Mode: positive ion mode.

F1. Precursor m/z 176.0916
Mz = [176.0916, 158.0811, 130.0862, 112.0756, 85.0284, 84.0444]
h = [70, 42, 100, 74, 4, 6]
assignment = ["precursor", "C7H12NO3+ (H2O lost)", "C6H12NO2+ (CH2O2 lost)", "C6H10NO+ (CH2O2 + H2O lost)", "C4H5O2+ (C3H9NO2 lost)", "C4H6NO+ (C3H8O3 lost)"]
Annotation: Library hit: CCNC(CCC(=O)O)C(=O)O; C7H13NO4; [M+H]+. RT 4.7 min.

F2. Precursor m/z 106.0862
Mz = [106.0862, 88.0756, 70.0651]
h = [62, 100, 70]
assignment = ["precursor", "C4H10NO+ (H2O lost)", "C4H8N+ (2 H2O lost)"]
Annotation: C4H12NO2+; most likely C4H11NO2 as [M+H]+. No structure assigned. RT 3.0 min.
Chance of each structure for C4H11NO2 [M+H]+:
- 41% Diethanolamine, OCCNCCO
- 59% something else

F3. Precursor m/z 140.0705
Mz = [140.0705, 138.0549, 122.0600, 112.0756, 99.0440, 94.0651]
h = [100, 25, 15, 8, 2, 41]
assignment = ["precursor", "", "C7H8NO+ (H2O lost)", "C6H10NO+ (CO lost)", "C5H7O2+ (C2H3N lost)", "C6H8N+ (CH2O2 lost)"]
Annotation: Composition C7H10NO2+; not identified further. RT 3.4 min.

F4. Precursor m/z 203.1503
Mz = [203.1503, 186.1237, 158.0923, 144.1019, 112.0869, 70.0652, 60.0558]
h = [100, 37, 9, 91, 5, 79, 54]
assignment = ["precursor", "C8H16N3O2+ (NH3 lost)", "C6H12N3O2+ (C2H7N lost)", "C7H14NO2+ (CH5N3 lost)", "C5H10N3+ (C3H9NO2 lost)", "C4H8N+", ""]
Annotation: C8H19N4O2+; most likely C8H18N4O2 as [M+H]+. No structure assigned. RT 3.9 min.
Chance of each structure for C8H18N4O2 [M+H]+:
- 26% Arginine ethyl ester, CCOC(=O)C(N)CCCNC(=N)N
- 74% something else

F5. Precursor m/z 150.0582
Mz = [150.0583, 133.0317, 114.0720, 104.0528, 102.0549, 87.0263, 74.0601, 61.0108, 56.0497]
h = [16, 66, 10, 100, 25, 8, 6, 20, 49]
assignment = ["precursor", "C5H9O2S+ (NH3 lost)", "", "C4H10NS+ (CH2O2 lost)", "C4H8NO2+ (CH4S lost)", "C4H7S+ (CH5NO2 lost)", "C3H8NO+ (C2H4OS lost)", "C2H5S+ (C3H7NO2 lost)", "C3H6N+ (C2H6O2S lost)"]
Annotation: Level 2: Methionine | C5H11NO2S | [M+H]+ | OC(=O)C(N)CCSC. Compound class: Organic acids and derivatives > Carboxylic acids and derivatives. RT 3.1 min.

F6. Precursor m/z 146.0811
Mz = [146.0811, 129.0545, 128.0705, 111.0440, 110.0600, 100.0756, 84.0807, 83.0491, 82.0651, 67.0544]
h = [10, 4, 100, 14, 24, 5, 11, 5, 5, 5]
assignment = ["precursor", "C6H9O3+ (NH3 lost)", "C6H10NO2+ (H2O lost)", "C6H7O2+ (H2O + NH3 lost)", "C6H8NO+ (2 H2O lost)", "C5H10NO+ (CH2O2 lost)", "C5H10N+ (CH2O3 lost)", "C5H7O+ (CH5NO2 lost)", "C5H8N+ (CH2O2 + H2O lost)", "C5H7+ (CH5NO3 lost)"]
Annotation: C6H12NO3+; most likely C6H11NO3 as [M+H]+. No structure assigned. RT 3.0 min.

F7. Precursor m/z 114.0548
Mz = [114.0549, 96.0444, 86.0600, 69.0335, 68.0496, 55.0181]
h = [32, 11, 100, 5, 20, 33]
assignment = ["precursor", "C5H6NO+ (H2O lost)", "C4H8NO+ (CO lost)", "C4H5O+ (CH3NO lost)", "C4H6N+ (CH2O2 lost)", "C3H3O+ (C2H5NO lost)"]
Annotation: Composition C5H8NO2+; not identified further. RT 3.4 min.
Chance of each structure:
- 22% 5-aminolevulinic acid, NCC(=O)CCC(=O)O as [M+H-H2O]+
- 8% N=C1CCCC(=O)O1 as [M+H]+ (in silico)
- 7% Glutarimide, O=C1CCCC(=O)N1 as [M+H]+
- 63% something else

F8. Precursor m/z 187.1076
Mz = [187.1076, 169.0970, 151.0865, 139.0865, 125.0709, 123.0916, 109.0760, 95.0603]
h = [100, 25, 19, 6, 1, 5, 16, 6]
assignment = ["precursor", "C8H13N2O2+ (H2O lost)", "C8H11N2O+ (2 H2O lost)", "C7H11N2O+ (CH4O2 lost)", "C6H9N2O+ (C2H6O2 lost)", "C7H11N2+ (CH2O2 + H2O lost)", "C6H9N2+ (C2H6O3 lost)", "C5H7N2+ (C3H8O3 lost)"]
Annotation: C8H15N2O3+; most likely C8H14N2O3 as [M+H]+. No structure assigned. Class: Azoles. RT 3.6 min.

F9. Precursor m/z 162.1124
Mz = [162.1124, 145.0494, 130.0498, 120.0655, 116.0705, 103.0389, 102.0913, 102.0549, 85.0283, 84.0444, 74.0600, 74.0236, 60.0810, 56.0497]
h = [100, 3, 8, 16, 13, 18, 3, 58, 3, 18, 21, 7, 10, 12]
assignment = ["precursor", "", "", "C4H10NO3+ (C3H6 lost)", "C5H10NO2+ (C2H6O lost)", "C4H7O3+ (C3H9N lost)", "C5H12NO+ (C2H4O2 lost)", "C4H8NO2+ (C3H8O lost)", "C4H5O2+ (C3H11NO lost)", "C4H6NO+ (C3H10O2 lost)", "C3H8NO+ (C4H8O2 lost)", "C2H4NO2+ (C5H12O lost)", "C3H10N+", "C3H6N+"]
Annotation: Composition C7H16NO3+; not identified further. RT 3.4 min.

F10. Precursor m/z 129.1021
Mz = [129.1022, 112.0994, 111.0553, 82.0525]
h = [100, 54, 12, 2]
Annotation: Composition C6H13N2O+; not identified further. RT 4.3 min.
Chance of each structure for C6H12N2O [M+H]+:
- 21% 1-oxido-4-aza-1-azoniabicyclo[2.2.2]octane, [O-][N+]12CCN(CC1)CC2
- 79% something else

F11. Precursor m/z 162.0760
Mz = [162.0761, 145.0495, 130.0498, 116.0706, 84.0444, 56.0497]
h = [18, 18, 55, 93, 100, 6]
assignment = ["precursor", "C6H9O4+ (NH3 lost)", "C5H8NO3+ (CH4O lost)", "C5H10NO2+ (CH2O2 lost)", "C4H6NO+ (C2H6O3 lost)", "C3H6N+"]
Annotation: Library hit: Glutamic acid gamma methyl ester; C6H11NO4; [M+H]+; C(CC(=O)OC)C(N)C(=O)O. RT 3.3 min.

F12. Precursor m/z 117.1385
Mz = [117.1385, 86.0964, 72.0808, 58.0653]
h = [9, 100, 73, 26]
assignment = ["precursor", "C5H12N+ (CH5N lost)", "C4H10N+ (C2H7N lost)", "C3H8N+ (C3H9N lost)"]
Annotation: C6H17N2+; most likely C6H16N2 as [M+H]+. No structure assigned. Class: Organonitrogen compounds. RT 5.0 min.
Chance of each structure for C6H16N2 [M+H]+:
- 11% N,N',N'-trimethylpropane-1,3-diamine, CNCCCN(C)C
- 89% something else

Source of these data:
Organism: Komagataella phaffii
Instrument: Q Exactive HF
Study design: Untargeted LC-MS/MS HILIC metabolomics of the yeast Komagataella phaffii. Two data-dependent acquisition runs in positive mode, with no experimental groups to compare.
Method: HILIC BEH Amide, positive mode, DDA low mass range, Q Exactive HF
Dataset: Komagataella phaffii metabolites BEH Amide 50mM HCOONH4
MassIVE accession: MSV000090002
